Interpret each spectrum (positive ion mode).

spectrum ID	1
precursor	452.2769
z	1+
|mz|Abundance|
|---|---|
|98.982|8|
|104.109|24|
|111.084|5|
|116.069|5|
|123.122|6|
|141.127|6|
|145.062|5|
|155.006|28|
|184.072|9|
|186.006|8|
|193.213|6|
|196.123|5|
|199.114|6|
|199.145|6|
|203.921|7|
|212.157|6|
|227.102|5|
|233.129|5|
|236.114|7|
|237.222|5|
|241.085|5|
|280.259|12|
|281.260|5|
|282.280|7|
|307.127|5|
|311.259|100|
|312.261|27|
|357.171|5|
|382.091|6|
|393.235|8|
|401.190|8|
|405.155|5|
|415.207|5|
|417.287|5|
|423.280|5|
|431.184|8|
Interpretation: Ion formula C21H43NO7P+; adduct and structure open. Class: Glycerophospholipids. RT 338 s.
Assigned peaks: 141.127 C9H17O+; 233.129 C11H22O3P+; 237.222 C16H29O+; 282.280 C18H36NO+; 311.259 C19H35O3+

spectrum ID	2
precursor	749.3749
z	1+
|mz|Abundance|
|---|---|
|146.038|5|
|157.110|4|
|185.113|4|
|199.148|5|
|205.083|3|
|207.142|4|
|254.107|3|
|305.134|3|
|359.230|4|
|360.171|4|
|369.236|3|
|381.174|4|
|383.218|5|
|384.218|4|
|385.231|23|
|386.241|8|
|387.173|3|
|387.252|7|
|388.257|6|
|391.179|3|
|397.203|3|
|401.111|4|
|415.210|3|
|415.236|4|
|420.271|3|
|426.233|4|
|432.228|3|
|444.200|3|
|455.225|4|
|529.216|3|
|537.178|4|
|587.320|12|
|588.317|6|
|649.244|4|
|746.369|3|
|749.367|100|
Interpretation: C42H47F2N8O3+ fits the precursor and fragments; [M+H]+ of C42H46F2N8O3. Structure not assigned. RT 347 s.
Assigned peaks: 185.113 C11H15F2+; 207.142 C8H17F2N4+; 386.241 C23H30F2N3+; 649.244 C35H31F2N8O3+; 749.367 precursor

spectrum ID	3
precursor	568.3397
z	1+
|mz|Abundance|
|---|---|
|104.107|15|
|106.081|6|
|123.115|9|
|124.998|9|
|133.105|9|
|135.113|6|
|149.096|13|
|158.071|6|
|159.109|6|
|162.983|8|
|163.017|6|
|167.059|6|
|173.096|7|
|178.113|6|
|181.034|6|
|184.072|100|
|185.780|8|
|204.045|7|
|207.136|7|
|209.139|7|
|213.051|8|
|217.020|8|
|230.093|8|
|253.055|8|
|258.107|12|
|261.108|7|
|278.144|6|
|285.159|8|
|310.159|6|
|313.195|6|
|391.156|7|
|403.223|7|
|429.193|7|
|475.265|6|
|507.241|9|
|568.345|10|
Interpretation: LPC 22:6, C30H50NO7P, [M+H]+; lysophosphatidylcholine by its class-specific fragments. RT 352 s.
Assigned peaks: 104.107 C5H14NO+; 149.096 C10H13O+; 173.096 C12H13O+; 184.072 C5H15NO4P+; 213.051 C6H14O6P+; 230.093 C10H17NO3P+; 261.108 C8H22O7P+; 313.195 C17H30O3P+; 403.223 C20H36O6P+; 568.345 precursor

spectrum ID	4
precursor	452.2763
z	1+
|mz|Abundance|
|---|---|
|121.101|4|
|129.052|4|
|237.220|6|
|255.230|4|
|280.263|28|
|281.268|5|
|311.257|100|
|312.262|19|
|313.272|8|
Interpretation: LPE 16:1, C21H42NO7P, [M+H]+; lysophosphatidylethanolamine by its class-specific fragments. Double-bond position and branching are not determined. RT 353 s.
Assigned peaks: 237.220 C16H29O+; 280.263 C18H34NO+; 311.257 C19H35O3+; 313.272 C19H37O3+

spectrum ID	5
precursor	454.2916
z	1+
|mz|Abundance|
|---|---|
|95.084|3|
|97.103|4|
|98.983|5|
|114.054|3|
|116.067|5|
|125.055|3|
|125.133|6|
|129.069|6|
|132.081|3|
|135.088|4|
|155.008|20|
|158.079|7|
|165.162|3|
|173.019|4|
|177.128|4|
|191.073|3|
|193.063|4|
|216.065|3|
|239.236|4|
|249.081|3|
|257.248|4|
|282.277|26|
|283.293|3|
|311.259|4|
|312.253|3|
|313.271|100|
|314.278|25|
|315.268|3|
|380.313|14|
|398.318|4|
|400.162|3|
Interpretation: [M+H]+ of LPE 16:0, C21H44NO7P (rule-based lipid annotation). RT 358 s.
Assigned peaks: 98.983 H4O4P+; 125.133 C9H17+; 129.069 C10H9+; 177.128 C12H17O+; 239.236 C16H31O+

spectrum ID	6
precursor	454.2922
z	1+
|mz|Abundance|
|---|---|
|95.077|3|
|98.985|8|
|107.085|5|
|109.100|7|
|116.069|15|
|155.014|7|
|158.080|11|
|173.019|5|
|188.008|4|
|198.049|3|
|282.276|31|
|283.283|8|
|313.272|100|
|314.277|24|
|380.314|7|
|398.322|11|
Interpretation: Fragments are those of a lysophosphatidylethanolamine. Mass fits LPE 16:0, C21H44NO7P, as [M+H]+. Branching and the place of the chain on the backbone are not determined. RT 359 s.
Assigned peaks: 98.985 H4O4P+; 107.085 C8H11+; 109.100 C8H13+; 313.272 C19H37O3+

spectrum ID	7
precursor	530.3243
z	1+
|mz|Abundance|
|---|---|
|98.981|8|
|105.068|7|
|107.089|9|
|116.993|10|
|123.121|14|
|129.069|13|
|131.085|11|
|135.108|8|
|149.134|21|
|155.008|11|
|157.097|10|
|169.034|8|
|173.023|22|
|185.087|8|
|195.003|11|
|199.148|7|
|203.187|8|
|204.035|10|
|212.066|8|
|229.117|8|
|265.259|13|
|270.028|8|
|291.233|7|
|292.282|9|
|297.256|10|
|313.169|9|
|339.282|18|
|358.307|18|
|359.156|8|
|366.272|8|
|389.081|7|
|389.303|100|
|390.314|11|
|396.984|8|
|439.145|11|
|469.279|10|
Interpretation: [M+H]+ of LPE 22:4, C27H48NO7P (rule-based lipid annotation). The chain is known only by its carbons and double bonds. RT 374 s.
Assigned peaks: 129.069 C10H9+; 131.085 C10H11+; 149.134 C11H17+; 199.148 C15H19+; 291.233 C19H31O2+; 297.256 C22H33+; 389.303 C25H41O3+; 390.314 C21H45NO3P+

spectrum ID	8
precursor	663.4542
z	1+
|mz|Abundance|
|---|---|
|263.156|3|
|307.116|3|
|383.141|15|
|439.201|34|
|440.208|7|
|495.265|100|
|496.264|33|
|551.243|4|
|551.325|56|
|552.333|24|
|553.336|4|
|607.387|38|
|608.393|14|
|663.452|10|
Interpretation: Tris(2,4-di-tert-butylphenyl)phosphate, C42H63O4P, [M+H]+, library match (level 2). SMILES CC(C)(C)c1ccc(OP(=O)(Oc2ccc(C(C)(C)C)cc2C(C)(C)C)Oc2ccc(C(C)(C)C)cc2C(C)(C)C)c(C(C)(C)C)c1. (Organic phosphoric acids and derivatives). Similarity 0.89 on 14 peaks. RT 622 s.
Assigned peaks: 383.141 C22H24O4P+; 439.201 C26H32O4P+; 495.265 C30H40O4P+; 551.325 C34H48O4P+; 607.387 C38H56O4P+; 663.452 precursor

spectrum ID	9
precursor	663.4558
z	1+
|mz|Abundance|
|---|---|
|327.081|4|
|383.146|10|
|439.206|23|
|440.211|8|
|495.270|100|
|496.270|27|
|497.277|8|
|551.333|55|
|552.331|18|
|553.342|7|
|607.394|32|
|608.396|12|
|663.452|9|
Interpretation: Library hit: Tris(2,4-di-tert-butylphenyl)phosphate; C42H63O4P; [M+H]+; c1(C(C)(C)C)cc(C(C)(C)C)ccc1OP(=O)(Oc1ccc(C(C)(C)C)cc1C(C)(C)C)Oc1ccc(C(C)(C)C)cc1C(C)(C)C. Belongs to Organic acids and derivatives / Organic phosphoric acids and derivatives. RT 622 s.
Assigned peaks: 439.206 C26H32O4P+; 495.270 C30H40O4P+; 551.333 C34H48O4P+; 607.394 C38H56O4P+; 663.452 precursor

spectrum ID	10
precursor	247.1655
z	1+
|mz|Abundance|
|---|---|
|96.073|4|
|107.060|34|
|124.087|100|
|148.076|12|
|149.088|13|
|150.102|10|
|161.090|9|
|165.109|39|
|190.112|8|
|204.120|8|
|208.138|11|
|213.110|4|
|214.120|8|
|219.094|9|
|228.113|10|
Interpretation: Ion formula C12H19N6+; adduct and structure open. RT 737 s.
Assigned peaks: 107.060 C6H7N2+; 124.087 C6H10N3+; 150.102 C8H12N3+

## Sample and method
Species: Oculina patagonica
MS platform: maXis
Study design: Oculina patagonica corals and the pathogens Vibrio mediterranei and Vibrio coralliilyticus were studied alone and together, in petri-dish cultures and in coral experiments at 20 and 28 °C. Corals were uninfected, infected, or exposed to vibrios enclosed in dialysis membranes. The aim was to see how Vibrio competition changes coral metabolomes.
Sample: treatment: coral with the two vibrios in the same membrane; setting: 28 °C; material: coral tissue; method: C18 reversed phase, ESI positive, maXis Q-TOF
Project: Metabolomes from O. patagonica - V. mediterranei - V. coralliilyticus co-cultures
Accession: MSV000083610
